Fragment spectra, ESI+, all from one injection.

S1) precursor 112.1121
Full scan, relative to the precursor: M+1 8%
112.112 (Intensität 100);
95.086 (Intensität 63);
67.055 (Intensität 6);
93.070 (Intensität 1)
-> The ion is C7H14N+. Confidence 1.00. It comes off at 0.0 min. Energy setting: 35.
Peak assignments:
  67.055 C5H7+ (C2H7N lost)
  95.086 C7H11+ (NH3 lost)
  112.112 C7H14N+ precursor

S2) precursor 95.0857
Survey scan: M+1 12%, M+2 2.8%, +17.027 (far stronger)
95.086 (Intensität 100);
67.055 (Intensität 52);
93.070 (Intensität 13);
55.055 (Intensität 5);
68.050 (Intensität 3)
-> The ion is C7H11+. Confidence 0.99. It comes off at 0.1 min. Energy setting: 35.
Peak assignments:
  55.055 C4H7+ (C3H4 lost)
  67.055 C5H7+ (C2H4 lost)
  95.086 C7H11+ precursor

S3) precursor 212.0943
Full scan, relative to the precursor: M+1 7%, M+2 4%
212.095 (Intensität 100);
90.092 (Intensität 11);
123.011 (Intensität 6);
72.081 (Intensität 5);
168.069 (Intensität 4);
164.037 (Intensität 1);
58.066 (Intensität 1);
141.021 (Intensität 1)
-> The ion is C7H18NO4S+. Likely class: Organic sulfonic acids and derivatives. Confidence 1.00. It comes off at 0.1 min. Energy setting: 35.
Peak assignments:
  58.066 C3H8N+ (C4H10O4S lost)
  72.081 C4H10N+ (C3H8O4S lost)
  90.092 C4H12NO+ (C3H6O3S lost)
  123.011 C3H7O3S+ (C4H11NO lost)
  141.021 C3H9O4S+ (C4H9N lost)
  164.037 C5H10NO3S+ (C2H8O lost)
  168.069 C5H14NO3S+ (C2H4O lost)
  212.095 C7H18NO4S+ precursor

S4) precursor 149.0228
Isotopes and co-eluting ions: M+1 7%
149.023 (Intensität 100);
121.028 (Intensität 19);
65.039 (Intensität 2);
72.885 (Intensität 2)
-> The ion is C8H5O3+. Confidence 0.98. It comes off at 0.1 min. Energy setting: 35.
Peak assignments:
  65.039 C5H5+ (C3O3 lost)
  121.028 C7H5O2+ (CO lost)
  149.023 C8H5O3+ precursor

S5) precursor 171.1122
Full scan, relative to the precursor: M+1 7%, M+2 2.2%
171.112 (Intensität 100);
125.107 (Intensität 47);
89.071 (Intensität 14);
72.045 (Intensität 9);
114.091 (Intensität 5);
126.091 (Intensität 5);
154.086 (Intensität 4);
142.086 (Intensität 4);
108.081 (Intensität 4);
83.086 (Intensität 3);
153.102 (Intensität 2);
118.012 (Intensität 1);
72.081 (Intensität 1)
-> The ion is C8H15N2O2+. Confidence 0.99. It comes off at 0.1 min. Energy setting: 35.
Peak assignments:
  72.045 C3H6NO+ (C5H9NO lost)
  83.086 C6H11+ (C2H4N2O2 lost)
  89.071 C3H9N2O+ (C5H6O lost)
  108.081 C7H10N+ (CH5NO2 lost)
  114.091 C6H12NO+ (C2H3NO lost)
  125.107 C7H13N2+ (CH2O2 lost)
  126.091 C7H12NO+ (CH3NO lost)
  142.086 C7H12NO2+ (CH3N lost)
  154.086 C8H12NO2+ (NH3 lost)
  171.112 C8H15N2O2+ precursor

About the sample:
Source: Mus musculus
Instrument: Thermo Q Exactive Orbitrap
Method: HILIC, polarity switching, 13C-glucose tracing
Genotype: Akita (diabetic dam)
Material: placenta
This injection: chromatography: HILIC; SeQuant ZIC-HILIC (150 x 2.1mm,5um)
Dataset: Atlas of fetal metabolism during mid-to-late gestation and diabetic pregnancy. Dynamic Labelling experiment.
